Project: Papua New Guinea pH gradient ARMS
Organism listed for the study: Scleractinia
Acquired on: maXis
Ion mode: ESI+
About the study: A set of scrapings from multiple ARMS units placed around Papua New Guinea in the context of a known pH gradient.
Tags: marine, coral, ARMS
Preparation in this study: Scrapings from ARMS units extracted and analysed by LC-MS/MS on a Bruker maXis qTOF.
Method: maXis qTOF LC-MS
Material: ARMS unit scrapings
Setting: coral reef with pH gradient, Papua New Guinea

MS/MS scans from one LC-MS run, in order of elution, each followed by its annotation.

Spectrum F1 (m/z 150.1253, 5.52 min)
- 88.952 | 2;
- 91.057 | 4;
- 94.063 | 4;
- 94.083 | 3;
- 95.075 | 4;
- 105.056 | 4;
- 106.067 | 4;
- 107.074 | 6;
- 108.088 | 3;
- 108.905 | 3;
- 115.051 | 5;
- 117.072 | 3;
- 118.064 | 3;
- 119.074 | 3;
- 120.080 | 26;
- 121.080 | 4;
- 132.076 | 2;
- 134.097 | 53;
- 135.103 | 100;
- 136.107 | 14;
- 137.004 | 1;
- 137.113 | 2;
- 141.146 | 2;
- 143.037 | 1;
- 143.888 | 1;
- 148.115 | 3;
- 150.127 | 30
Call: Ion formula C10H16N+; adduct and structure open.
Assigned peaks: 150.127 = precursor | 134.097 = C9H12N+ (loss of CH4) | 120.080 = C8H10N+ (loss of C2H6)

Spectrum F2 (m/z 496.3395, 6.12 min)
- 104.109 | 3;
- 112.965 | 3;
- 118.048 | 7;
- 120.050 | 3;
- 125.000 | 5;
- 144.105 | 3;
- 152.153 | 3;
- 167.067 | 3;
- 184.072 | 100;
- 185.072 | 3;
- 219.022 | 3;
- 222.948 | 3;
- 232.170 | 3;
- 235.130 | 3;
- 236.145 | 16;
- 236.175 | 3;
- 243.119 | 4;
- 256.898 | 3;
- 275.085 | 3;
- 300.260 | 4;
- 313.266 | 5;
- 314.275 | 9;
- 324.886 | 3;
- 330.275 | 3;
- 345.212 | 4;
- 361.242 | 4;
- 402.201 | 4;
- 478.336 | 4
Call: Ion formula C24H51NO7P+; adduct and structure open.
Assigned peaks: 236.145 = C17H18N+ | 184.072 = C5H15NO4P+ | 125.000 = C2H6O4P+ | 118.048 = C4H8NO3+

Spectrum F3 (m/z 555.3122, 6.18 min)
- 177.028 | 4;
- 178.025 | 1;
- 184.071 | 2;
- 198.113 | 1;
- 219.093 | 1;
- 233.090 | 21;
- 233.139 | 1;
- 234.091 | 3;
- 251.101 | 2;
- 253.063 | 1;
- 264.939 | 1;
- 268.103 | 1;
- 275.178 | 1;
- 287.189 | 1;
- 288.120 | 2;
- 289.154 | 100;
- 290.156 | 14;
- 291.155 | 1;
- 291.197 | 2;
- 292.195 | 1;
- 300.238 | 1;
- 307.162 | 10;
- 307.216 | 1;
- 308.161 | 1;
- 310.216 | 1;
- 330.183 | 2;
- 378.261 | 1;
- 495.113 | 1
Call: Ion formula C24H54NaO8P2+; adduct and structure open. Class: Organic phosphoric acids and derivatives.
Assigned peaks: 233.090 = C8H19NaO4P+

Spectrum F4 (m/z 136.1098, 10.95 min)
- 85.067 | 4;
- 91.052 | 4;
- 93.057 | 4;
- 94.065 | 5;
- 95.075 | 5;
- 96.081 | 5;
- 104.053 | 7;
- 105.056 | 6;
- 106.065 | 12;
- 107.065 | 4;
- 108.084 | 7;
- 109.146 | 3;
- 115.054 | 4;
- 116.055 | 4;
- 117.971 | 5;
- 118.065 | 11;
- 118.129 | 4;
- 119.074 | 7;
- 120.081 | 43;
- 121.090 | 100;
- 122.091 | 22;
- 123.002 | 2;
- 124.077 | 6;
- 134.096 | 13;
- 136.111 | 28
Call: Ion formula C9H14N+; adduct and structure open.
Assigned peaks: 136.111 = precursor | 120.081 = C8H10N+ (loss of CH4) | 106.065 = C7H8N+ (loss of C2H6) | 96.081 = C6H10N+ (loss of C3H4) | 94.065 = C6H8N+ (loss of C3H6)
